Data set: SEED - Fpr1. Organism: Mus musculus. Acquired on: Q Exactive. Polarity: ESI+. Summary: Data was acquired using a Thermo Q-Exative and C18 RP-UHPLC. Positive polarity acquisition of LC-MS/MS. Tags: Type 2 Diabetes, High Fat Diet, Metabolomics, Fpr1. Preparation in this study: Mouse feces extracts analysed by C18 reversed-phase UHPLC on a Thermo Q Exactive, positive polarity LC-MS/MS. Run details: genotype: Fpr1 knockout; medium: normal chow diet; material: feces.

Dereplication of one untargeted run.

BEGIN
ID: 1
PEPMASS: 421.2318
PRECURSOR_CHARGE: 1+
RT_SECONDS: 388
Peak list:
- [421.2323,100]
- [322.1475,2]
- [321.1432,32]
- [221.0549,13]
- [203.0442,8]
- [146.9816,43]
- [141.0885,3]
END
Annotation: C18H39NaO7P+; most likely C18H39O7P as [M+Na]+. No structure assigned. Likely class: Organic phosphoric acids and derivatives. (p = 1.00).
Peak formulas, by exact mass: 141.0885: C6H14NaO2+; 146.9816: C2H5NaO4P+; 203.0442: C6H13NaO4P+; 221.0549: C6H15NaO5P+; 321.1432: C12H27NaO6P+ (loss of C6H12O); 421.2323: C18H39NaO7P+ precursor
Possible structures for C18H39O7P [M+Na]+ (probability): Tri(butoxyethyl)phosphate, CCCCOCCOP(=O)(OCCOCCCC)OCCOCCCC: 0.17; other: 0.83

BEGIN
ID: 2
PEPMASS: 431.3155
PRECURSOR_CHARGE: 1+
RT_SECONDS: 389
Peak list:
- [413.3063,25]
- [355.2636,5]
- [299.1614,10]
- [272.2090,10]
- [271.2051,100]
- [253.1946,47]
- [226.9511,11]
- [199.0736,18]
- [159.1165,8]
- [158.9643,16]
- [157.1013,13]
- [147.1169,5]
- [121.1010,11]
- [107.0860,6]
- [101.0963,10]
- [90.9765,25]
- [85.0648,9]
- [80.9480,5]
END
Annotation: The ion is C27H43O4+. (p = 1.00).
Peak formulas, by exact mass: 85.0648: C5H9O+; 101.0963: C6H13O+; 107.0860: C8H11+; 121.1010: C9H13+; 147.1169: C11H15+; 157.1013: C12H13+; 159.1165: C12H15+; 253.1946: C19H25+ (loss of C8H18O4); 271.2051: C19H27O+ (loss of C8H16O3); 355.2636: C24H35O2+ (loss of C3H8O2); 413.3063: C27H41O3+ (loss of H2O)

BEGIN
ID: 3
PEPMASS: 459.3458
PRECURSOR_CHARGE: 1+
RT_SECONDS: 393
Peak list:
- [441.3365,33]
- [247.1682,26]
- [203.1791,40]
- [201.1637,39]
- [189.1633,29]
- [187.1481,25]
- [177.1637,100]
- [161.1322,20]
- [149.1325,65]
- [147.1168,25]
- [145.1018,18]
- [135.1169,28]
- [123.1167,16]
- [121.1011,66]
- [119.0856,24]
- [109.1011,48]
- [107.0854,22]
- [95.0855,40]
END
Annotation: C29H47O4+; most likely C29H46O4 as [M+H]+. No structure assigned. (p = 0.95).
Peak formulas, by exact mass: 95.0855: C7H11+; 107.0854: C8H11+; 109.1011: C8H13+; 119.0856: C9H11+; 121.1011: C9H13+; 123.1167: C9H15+; 135.1169: C10H15+; 145.1018: C11H13+; 147.1168: C11H15+; 149.1325: C11H17+; 161.1322: C12H17+; 177.1637: C13H21+; 187.1481: C14H19+; 189.1633: C14H21+; 201.1637: C15H21+; 203.1791: C15H23+; 247.1682: C16H23O2+; 441.3365: C29H45O3+ (loss of H2O)

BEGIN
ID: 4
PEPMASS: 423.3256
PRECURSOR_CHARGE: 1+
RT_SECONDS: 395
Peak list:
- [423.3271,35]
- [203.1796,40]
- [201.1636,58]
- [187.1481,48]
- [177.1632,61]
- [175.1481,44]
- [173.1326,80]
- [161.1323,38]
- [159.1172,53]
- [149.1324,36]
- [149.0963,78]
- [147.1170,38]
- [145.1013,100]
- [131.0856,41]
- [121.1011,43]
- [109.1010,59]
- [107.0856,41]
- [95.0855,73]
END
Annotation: The ion is C29H43O2+. (p = 0.92).
Peak formulas, by exact mass: 95.0855: C7H11+; 107.0856: C8H11+; 109.1010: C8H13+; 121.1011: C9H13+; 131.0856: C10H11+; 145.1013: C11H13+; 147.1170: C11H15+; 149.0963: C10H13O+; 149.1324: C11H17+; 159.1172: C12H15+; 161.1323: C12H17+; 173.1326: C13H17+; 175.1481: C13H19+; 177.1632: C13H21+; 187.1481: C14H19+; 201.1636: C15H21+; 203.1796: C15H23+; 423.3271: C29H43O2+ precursor

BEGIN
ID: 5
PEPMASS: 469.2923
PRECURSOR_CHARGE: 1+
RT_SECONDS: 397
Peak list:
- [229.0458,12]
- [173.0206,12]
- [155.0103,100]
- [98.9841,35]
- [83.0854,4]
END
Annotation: Lipid LPG O-16:1 (C22H45O8P, [M+H]+); chains and positions are not fixed. (p = 0.92).
Peak formulas, by exact mass: 83.0854: C6H11+; 98.9841: H4O4P+; 155.0103: C3H8O5P+; 173.0206: C3H10O6P+; 229.0458: C6H14O7P+

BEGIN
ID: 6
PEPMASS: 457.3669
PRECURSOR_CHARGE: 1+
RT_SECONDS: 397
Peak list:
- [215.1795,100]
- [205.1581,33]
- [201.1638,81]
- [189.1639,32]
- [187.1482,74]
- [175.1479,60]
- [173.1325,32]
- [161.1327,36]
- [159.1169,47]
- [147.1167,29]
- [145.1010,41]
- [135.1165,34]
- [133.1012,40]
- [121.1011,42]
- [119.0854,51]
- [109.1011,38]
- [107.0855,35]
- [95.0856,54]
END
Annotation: C30H49O3+; most likely C30H48O3 as [M+H]+. No structure assigned. (p = 0.75).
Peak formulas, by exact mass: 95.0856: C7H11+; 107.0855: C8H11+; 109.1011: C8H13+; 119.0854: C9H11+; 121.1011: C9H13+; 133.1012: C10H13+; 135.1165: C10H15+; 145.1010: C11H13+; 147.1167: C11H15+; 159.1169: C12H15+; 161.1327: C12H17+; 173.1325: C13H17+; 175.1479: C13H19+; 187.1482: C14H19+; 189.1639: C14H21+; 201.1638: C15H21+; 205.1581: C14H21O+; 215.1795: C16H23+

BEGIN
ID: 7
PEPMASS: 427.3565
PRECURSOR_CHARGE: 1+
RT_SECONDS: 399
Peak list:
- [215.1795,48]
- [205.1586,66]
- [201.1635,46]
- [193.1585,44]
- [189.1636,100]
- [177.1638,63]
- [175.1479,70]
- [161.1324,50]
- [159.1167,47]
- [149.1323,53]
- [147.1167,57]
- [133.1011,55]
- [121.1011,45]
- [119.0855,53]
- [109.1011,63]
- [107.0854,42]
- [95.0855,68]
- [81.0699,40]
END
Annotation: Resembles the [M+H]+ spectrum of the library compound (CC(=CCCC(C)C1CCC2(C)C3=CCC4C(C)(C)C(=O)CCC4(C)C3CCC12C)C(=O)O, m/z 455.3520); the precursor differs by -CO. Ion C29H47O2+, neutral C29H46O2. The scaffold is a hypothesis.
Peak formulas, by exact mass: 81.0699: C6H9+; 95.0855: C7H11+; 107.0854: C8H11+; 109.1011: C8H13+; 119.0855: C9H11+; 121.1011: C9H13+; 133.1011: C10H13+; 147.1167: C11H15+; 149.1323: C11H17+; 159.1167: C12H15+; 161.1324: C12H17+; 175.1479: C13H19+; 177.1638: C13H21+; 189.1636: C14H21+; 193.1585: C13H21O+; 201.1635: C15H21+; 205.1586: C14H21O+; 215.1795: C16H23+

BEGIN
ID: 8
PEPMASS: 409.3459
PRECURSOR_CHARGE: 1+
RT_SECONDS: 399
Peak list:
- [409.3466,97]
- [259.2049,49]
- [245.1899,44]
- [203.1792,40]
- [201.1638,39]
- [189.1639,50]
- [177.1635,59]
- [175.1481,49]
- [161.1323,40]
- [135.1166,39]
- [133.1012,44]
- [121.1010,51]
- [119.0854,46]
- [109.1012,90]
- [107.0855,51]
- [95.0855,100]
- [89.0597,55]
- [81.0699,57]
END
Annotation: The ion is C29H45O+. (p = 0.99).
Peak formulas, by exact mass: 81.0699: C6H9+; 95.0855: C7H11+; 107.0855: C8H11+; 109.1012: C8H13+; 119.0854: C9H11+; 121.1010: C9H13+; 133.1012: C10H13+; 135.1166: C10H15+; 161.1323: C12H17+; 175.1481: C13H19+; 177.1635: C13H21+; 189.1639: C14H21+; 201.1638: C15H21+; 203.1792: C15H23+; 245.1899: C17H25O+ (loss of C12H20); 259.2049: C18H27O+ (loss of C11H18); 409.3466: C29H45O+ precursor

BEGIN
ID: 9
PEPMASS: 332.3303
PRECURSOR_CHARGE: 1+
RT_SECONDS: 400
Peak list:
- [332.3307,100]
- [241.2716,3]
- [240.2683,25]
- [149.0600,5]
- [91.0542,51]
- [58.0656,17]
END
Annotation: The ion is C23H42N+. Likely class: Benzene and substituted derivatives. (p = 1.00).
Peak formulas, by exact mass: 58.0656: C3H8N+; 91.0542: C7H7+; 240.2683: C16H34N+ (loss of C7H8); 332.3307: C23H42N+ precursor

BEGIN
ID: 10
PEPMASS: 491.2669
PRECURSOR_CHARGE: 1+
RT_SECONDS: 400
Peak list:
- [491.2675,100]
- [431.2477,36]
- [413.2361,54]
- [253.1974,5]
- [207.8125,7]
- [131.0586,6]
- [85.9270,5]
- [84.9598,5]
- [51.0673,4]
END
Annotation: Not annotated.

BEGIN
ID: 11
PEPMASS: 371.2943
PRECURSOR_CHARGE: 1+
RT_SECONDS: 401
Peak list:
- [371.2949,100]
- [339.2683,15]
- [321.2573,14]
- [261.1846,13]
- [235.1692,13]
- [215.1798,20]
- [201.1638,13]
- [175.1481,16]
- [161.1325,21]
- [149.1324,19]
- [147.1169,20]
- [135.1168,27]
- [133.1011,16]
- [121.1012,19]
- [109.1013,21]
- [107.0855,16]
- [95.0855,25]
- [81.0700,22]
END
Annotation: The ion is C25H39O2+. (p = 1.00).
Peak formulas, by exact mass: 81.0700: C6H9+; 95.0855: C7H11+; 107.0855: C8H11+; 109.1013: C8H13+; 121.1012: C9H13+; 133.1011: C10H13+; 135.1168: C10H15+; 147.1169: C11H15+; 149.1324: C11H17+; 161.1325: C12H17+; 175.1481: C13H19+ (loss of C12H20O2); 201.1638: C15H21+ (loss of C10H18O2); 215.1798: C16H23+ (loss of C9H16O2); 235.1692: C15H23O2+ (loss of C10H16); 261.1846: C17H25O2+ (loss of C8H14); 321.2573: C24H33+ (loss of CH6O2); 339.2683: C24H35O+ (loss of CH4O); 371.2949: C25H39O2+ precursor

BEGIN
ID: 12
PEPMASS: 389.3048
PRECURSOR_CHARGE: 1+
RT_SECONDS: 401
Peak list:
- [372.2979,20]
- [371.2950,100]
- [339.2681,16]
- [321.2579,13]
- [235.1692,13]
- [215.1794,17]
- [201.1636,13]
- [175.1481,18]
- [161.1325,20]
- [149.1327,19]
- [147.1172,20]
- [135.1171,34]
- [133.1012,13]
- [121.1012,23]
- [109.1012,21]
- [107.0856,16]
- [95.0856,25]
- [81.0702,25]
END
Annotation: The ion is C25H41O3+. (p = 1.00).
Peak formulas, by exact mass: 81.0702: C6H9+; 95.0856: C7H11+; 107.0856: C8H11+; 109.1012: C8H13+; 121.1012: C9H13+; 133.1012: C10H13+; 135.1171: C10H15+; 147.1172: C11H15+; 149.1327: C11H17+; 161.1325: C12H17+; 175.1481: C13H19+; 201.1636: C15H21+ (loss of C10H20O3); 215.1794: C16H23+ (loss of C9H18O3); 235.1692: C15H23O2+ (loss of C10H18O); 321.2579: C24H33+ (loss of CH8O3); 339.2681: C24H35O+ (loss of CH6O2); 371.2950: C25H39O2+ (loss of H2O)
Possible structures for C25H42O4 [M+H-H2O]+ (probability): Methyl Deoxycholate, COC(=O)CCC(C)C1CCC2C3CCC4CC(O)CCC4(C)C3CC(O)C12C: 0.23; COC1CCC2(C)C(CCC3C2CC(O)C2(C)C(C(C)CCC(=O)O)CCC32)C1: 0.03; other: 0.74

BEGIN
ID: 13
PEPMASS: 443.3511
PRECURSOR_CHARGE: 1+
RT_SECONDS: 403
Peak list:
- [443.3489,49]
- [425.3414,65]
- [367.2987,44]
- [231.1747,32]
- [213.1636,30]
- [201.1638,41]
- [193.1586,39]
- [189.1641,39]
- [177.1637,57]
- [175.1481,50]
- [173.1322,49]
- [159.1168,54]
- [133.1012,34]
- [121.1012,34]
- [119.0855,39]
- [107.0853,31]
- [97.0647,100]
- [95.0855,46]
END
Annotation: Level 3: related to the [M+H]+ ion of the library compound, C=C(C)C1CCC2(C(=O)O)CCC3(C)C(CCC4C5(C)CCC(=O)C(C)(C)C5C(O)CC43C)C12, with -CO (-27.9949 Da). Likely C29H46O3, observed as [M+H]+. The scaffold is a hypothesis.
Peak formulas, by exact mass: 95.0855: C7H11+; 107.0853: C8H11+; 119.0855: C9H11+; 121.1012: C9H13+; 133.1012: C10H13+; 159.1168: C12H15+; 173.1322: C13H17+; 175.1481: C13H19+; 177.1637: C13H21+; 189.1641: C14H21+; 193.1586: C13H21O+; 201.1638: C15H21+; 213.1636: C16H21+; 231.1747: C16H23O+; 425.3414: C29H45O2+ (loss of H2O); 443.3489: C29H47O3+ precursor

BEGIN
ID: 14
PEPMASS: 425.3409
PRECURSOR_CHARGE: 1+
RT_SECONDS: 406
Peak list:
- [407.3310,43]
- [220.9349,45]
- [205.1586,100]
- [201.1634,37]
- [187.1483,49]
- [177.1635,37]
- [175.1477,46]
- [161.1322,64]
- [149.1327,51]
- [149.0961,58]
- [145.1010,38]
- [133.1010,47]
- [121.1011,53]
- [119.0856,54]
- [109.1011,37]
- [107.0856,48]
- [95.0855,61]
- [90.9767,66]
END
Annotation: The ion is C29H45O2+. (p = 1.00).
Peak formulas, by exact mass: 95.0855: C7H11+; 107.0856: C8H11+; 109.1011: C8H13+; 119.0856: C9H11+; 121.1011: C9H13+; 133.1010: C10H13+; 145.1010: C11H13+; 149.0961: C10H13O+; 149.1327: C11H17+; 161.1322: C12H17+; 175.1477: C13H19+; 177.1635: C13H21+; 187.1483: C14H19+; 201.1634: C15H21+; 205.1586: C14H21O+; 407.3310: C29H43O+ (loss of H2O)

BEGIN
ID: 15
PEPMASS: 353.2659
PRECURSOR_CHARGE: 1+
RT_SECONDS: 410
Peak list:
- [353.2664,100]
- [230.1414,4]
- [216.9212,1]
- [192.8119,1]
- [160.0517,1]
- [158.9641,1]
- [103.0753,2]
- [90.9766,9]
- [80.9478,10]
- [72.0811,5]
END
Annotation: Unknown.

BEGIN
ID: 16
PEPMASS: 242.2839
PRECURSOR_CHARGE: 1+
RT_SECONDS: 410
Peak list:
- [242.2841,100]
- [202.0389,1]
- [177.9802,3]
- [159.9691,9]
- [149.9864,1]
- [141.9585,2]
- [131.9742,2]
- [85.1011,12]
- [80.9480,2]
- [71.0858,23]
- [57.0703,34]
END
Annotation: The ion is C16H36N+. (p = 1.00).
Peak formulas, by exact mass: 57.0703: C4H9+ (loss of C12H27N); 71.0858: C5H11+ (loss of C11H25N); 85.1011: C6H13+ (loss of C10H23N); 242.2841: C16H36N+ precursor

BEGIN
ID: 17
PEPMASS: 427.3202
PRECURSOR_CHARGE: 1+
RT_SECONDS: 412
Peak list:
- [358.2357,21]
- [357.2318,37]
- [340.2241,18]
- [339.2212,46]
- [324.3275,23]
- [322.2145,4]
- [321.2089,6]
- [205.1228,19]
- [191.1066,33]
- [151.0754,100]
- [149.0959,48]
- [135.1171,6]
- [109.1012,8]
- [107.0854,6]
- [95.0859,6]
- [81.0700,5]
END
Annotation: The ion is C28H43O3+. (p = 0.97).
Peak formulas, by exact mass: 81.0700: C6H9+; 95.0859: C7H11+; 107.0854: C8H11+; 109.1012: C8H13+; 135.1171: C10H15+; 149.0959: C10H13O+; 151.0754: C9H11O2+; 191.1066: C12H15O2+; 205.1228: C13H17O2+

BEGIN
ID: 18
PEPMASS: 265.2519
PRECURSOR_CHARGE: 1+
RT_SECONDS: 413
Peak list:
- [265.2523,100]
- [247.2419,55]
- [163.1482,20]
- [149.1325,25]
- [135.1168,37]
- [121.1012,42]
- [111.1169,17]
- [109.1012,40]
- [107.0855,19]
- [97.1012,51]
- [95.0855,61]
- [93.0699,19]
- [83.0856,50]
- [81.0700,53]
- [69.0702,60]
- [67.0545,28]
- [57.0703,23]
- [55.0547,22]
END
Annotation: FA 18:1, C18H34O2, [M+H-H2O]+ (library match). Double-bond position and branching are not determined.
Peak formulas, by exact mass: 55.0547: C4H7+; 57.0703: C4H9+; 67.0545: C5H7+ (loss of C13H26O); 69.0702: C5H9+ (loss of C13H24O); 81.0700: C6H9+ (loss of C12H24O); 83.0856: C6H11+ (loss of C12H22O); 93.0699: C7H9+ (loss of C11H24O); 95.0855: C7H11+ (loss of C11H22O); 97.1012: C7H13+ (loss of C11H20O); 107.0855: C8H11+ (loss of C10H22O); 109.1012: C8H13+ (loss of C10H20O); 111.1169: C8H15+ (loss of C10H18O); 121.1012: C9H13+ (loss of C9H20O); 135.1168: C10H15+ (loss of C8H18O); 149.1325: C11H17+ (loss of C7H16O); 163.1482: C12H19+ (loss of C6H14O); 247.2419: C18H31+ (loss of H2O); 265.2523: C18H33O+ precursor

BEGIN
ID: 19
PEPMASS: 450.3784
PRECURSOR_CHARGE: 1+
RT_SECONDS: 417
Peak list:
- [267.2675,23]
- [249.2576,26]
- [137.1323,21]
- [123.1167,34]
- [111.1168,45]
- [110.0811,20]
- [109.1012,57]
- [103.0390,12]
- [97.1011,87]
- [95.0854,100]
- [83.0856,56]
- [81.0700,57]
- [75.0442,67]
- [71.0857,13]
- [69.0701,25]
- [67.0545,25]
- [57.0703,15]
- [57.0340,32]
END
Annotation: C24H52NO6+; most likely C24H48O6 as [M+NH4]+. No structure assigned. (p = 0.97).
Peak formulas, by exact mass: 57.0340: C3H5O+; 57.0703: C4H9+; 67.0545: C5H7+; 69.0701: C5H9+; 71.0857: C5H11+; 75.0442: C3H7O2+; 81.0700: C6H9+; 83.0856: C6H11+; 95.0854: C7H11+; 97.1011: C7H13+; 103.0390: C4H7O3+; 109.1012: C8H13+; 111.1168: C8H15+; 123.1167: C9H15+; 137.1323: C10H17+

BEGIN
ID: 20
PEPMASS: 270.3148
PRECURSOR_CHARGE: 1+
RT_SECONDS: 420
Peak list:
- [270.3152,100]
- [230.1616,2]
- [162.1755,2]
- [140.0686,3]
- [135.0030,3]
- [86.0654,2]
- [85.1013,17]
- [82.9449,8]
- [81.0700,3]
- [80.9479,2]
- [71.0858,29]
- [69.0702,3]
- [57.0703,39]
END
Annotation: The ion is C18H40N+. Likely class: Organonitrogen compounds. (p = 1.00).
Peak formulas, by exact mass: 57.0703: C4H9+; 69.0702: C5H9+; 71.0858: C5H11+ (loss of C13H29N); 85.1013: C6H13+ (loss of C12H27N); 270.3152: C18H40N+ precursor

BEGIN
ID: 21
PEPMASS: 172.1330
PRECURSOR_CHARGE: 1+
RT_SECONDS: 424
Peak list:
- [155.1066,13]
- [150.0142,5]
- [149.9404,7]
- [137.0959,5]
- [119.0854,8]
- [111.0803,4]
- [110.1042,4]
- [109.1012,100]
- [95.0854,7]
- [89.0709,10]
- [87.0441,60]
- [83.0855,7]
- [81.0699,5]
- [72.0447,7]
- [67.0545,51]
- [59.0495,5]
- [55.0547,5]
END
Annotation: The ion is C9H18NO2+. Possibly formed in the source. (p = 1.00).
Peak formulas, by exact mass: 55.0547: C4H7+ (loss of C5H11NO2); 59.0495: C3H7O+ (loss of C6H11NO); 67.0545: C5H7+ (loss of C4H11NO2); 81.0699: C6H9+ (loss of C3H9NO2); 83.0855: C6H11+ (loss of C3H7NO2); 87.0441: C4H7O2+ (loss of C5H11N); 95.0854: C7H11+ (loss of C2H7NO2); 109.1012: C8H13+ (loss of CH5NO2); 111.0803: C7H11O+ (loss of C2H7NO); 119.0854: C9H11+ (loss of 2 H2O + NH3); 137.0959: C9H13O+ (loss of H2O + NH3); 155.1066: C9H15O2+ (loss of NH3)

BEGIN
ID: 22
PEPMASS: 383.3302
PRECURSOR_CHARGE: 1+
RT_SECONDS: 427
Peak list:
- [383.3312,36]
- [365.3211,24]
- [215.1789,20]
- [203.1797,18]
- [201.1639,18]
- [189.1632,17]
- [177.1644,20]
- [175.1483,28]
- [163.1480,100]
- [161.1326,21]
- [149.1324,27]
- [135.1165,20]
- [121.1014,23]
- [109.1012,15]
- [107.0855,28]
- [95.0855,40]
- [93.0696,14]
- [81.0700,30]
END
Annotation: The ion is C27H43O+. (p = 1.00).
Peak formulas, by exact mass: 81.0700: C6H9+; 93.0696: C7H9+; 95.0855: C7H11+; 107.0855: C8H11+; 109.1012: C8H13+; 121.1014: C9H13+; 135.1165: C10H15+; 149.1324: C11H17+; 161.1326: C12H17+; 163.1480: C12H19+; 175.1483: C13H19+; 177.1644: C13H21+; 189.1632: C14H21+ (loss of C13H22O); 201.1639: C15H21+ (loss of C12H22O); 203.1797: C15H23+ (loss of C12H20O); 215.1789: C16H23+ (loss of C11H20O); 365.3211: C27H41+ (loss of H2O); 383.3312: C27H43O+ precursor

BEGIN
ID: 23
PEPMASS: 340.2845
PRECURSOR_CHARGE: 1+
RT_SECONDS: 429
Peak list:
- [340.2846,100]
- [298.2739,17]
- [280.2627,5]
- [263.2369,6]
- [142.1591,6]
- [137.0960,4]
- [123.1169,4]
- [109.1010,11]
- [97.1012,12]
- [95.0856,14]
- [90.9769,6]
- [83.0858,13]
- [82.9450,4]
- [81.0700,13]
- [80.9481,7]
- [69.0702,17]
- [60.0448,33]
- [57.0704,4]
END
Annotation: The ion is C20H38NO3+. (p = 1.00).
Peak formulas, by exact mass: 57.0704: C4H9+; 60.0448: C2H6NO+; 69.0702: C5H9+; 81.0700: C6H9+; 83.0858: C6H11+; 95.0856: C7H11+; 97.1012: C7H13+; 109.1010: C8H13+; 123.1169: C9H15+; 137.0960: C9H13O+; 142.1591: C9H20N+ (loss of C11H18O3); 263.2369: C18H31O+ (loss of C2H7NO2); 280.2627: C18H34NO+ (loss of C2H4O2); 298.2739: C18H36NO2+ (loss of C2H2O); 340.2846: C20H38NO3+ precursor

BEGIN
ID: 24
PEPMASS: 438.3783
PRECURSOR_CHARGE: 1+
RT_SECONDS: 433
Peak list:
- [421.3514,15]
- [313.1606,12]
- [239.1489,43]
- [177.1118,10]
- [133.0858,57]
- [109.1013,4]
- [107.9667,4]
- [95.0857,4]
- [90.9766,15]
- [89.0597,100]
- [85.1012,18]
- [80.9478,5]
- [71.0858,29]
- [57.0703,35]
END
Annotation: C23H52NO6+; most likely C23H48O6 as [M+NH4]+. No structure assigned. (p = 0.96).
Peak formulas, by exact mass: 57.0703: C4H9+; 71.0858: C5H11+; 85.1012: C6H13+; 95.0857: C7H11+; 109.1013: C8H13+; 239.1489: C10H23O6+ (loss of C13H29N); 421.3514: C23H49O6+ (loss of NH3)
Possible structures for C23H48O6 [M+NH4]+ (probability): 2-[2-[2-[2-(2-tridecoxyethoxy)ethoxy]ethoxy]ethoxy]ethanol, CCCCCCCCCCCCCOCCOCCOCCOCCOCCO: 0.30; other: 0.70

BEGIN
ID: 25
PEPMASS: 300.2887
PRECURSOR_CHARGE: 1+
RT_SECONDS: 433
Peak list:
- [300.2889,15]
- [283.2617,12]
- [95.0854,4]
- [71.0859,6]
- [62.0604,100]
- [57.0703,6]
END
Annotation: [M+H]+, C18H37NO2, C(CCCCCCCCCC)CCCCC(=O)NCCO, Palmitoylethanolamide [level 2] Chain, branch and double-bond positions are not determined.
Peak formulas, by exact mass: 57.0703: C4H9+; 62.0604: C2H8NO+; 71.0859: C5H11+; 95.0854: C7H11+; 283.2617: C18H35O2+ (loss of NH3); 300.2889: C18H38NO2+ precursor

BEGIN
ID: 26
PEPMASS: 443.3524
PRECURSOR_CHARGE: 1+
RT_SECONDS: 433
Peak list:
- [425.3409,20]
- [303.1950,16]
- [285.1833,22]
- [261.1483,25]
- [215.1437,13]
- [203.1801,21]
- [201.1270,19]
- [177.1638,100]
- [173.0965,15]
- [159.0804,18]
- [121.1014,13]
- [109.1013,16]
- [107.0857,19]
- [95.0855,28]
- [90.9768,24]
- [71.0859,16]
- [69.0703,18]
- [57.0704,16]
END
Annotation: Tentative composition C29H47O3+. (p = 0.78).
Peak formulas, by exact mass: 57.0704: C4H9+; 69.0703: C5H9+; 71.0859: C5H11+; 95.0855: C7H11+; 107.0857: C8H11+; 109.1013: C8H13+; 121.1014: C9H13+; 159.0804: C11H11O+; 173.0965: C12H13O+; 177.1638: C13H21+; 201.1270: C14H17O+; 203.1801: C15H23+; 215.1437: C15H19O+; 261.1483: C16H21O3+ (loss of C13H26); 285.1833: C19H25O2+ (loss of C10H22O); 303.1950: C19H27O3+ (loss of C10H20); 425.3409: C29H45O2+ (loss of H2O)

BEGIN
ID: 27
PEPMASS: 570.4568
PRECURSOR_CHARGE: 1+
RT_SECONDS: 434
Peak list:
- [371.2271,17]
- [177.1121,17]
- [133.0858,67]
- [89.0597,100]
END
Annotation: C29H64NO9+; most likely C29H60O9 as [M+NH4]+. No structure assigned. (p = 0.95).
Peak formulas, by exact mass: 89.0597: C4H9O2+; 133.0858: C6H13O3+; 177.1121: C8H17O4+; 371.2271: C16H35O9+ (loss of C13H29N)
Possible structures for C29H60O9 [M+NH4]+ (probability): CCCCCCCCCCCC(C)OCCOCCOCCOCCOCCOCCOCCOCCO: 0.26; CCCCCCCCCCCCCOCCOCCOCCOCCOCCOCCOCCOCCO: 0.14; CCCCCCCCCCC(CC)OCCOCCOCCOCCOCCOCCOCCOCCO (in silico): 0.04; CCCCCCC(CCCCCC)OCCOCCOCCOCCOCCOCCOCCOCCO (in silico): 0.03; other: 0.53

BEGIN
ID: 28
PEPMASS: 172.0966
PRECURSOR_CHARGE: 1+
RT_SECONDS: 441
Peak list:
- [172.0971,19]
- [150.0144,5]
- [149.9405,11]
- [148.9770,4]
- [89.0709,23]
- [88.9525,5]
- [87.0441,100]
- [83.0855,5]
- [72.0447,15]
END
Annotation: The ion is C8H14NO3+. (p = 0.91).
Peak formulas, by exact mass: 72.0447: C3H6NO+ (loss of C5H8O2); 83.0855: C6H11+ (loss of C2H3NO3); 87.0441: C4H7O2+ (loss of C4H7NO); 172.0971: C8H14NO3+ precursor

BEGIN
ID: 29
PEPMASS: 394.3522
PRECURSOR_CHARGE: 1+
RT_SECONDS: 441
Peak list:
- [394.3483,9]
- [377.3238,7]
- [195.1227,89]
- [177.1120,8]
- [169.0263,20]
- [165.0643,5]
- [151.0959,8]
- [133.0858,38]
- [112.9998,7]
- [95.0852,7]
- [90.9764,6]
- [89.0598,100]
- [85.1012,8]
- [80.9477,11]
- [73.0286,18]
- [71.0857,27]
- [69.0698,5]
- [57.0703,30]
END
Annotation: C21H48NO5+; most likely C21H44O5 as [M+NH4]+. No structure assigned. Likely class: Organooxygen compounds. (p = 0.95).
Peak formulas, by exact mass: 57.0703: C4H9+; 69.0698: C5H9+; 71.0857: C5H11+; 73.0286: C3H5O2+; 85.1012: C6H13+; 95.0852: C7H11+; 151.0959: C6H15O4+; 195.1227: C8H19O5+ (loss of C13H29N); 377.3238: C21H45O5+ (loss of NH3); 394.3483: C21H48NO5+ precursor
Possible structures for C21H44O5 [M+NH4]+ (probability): 2-[2-[2-(2-tridecoxyethoxy)ethoxy]ethoxy]ethanol, CCCCCCCCCCCCCOCCOCCOCCOCCO: 0.30; 2-[2-[2-[2-(11-methyldodecoxy)ethoxy]ethoxy]ethoxy]ethanol, CC(C)CCCCCCCCCCOCCOCCOCCOCCO: 0.05; other: 0.65
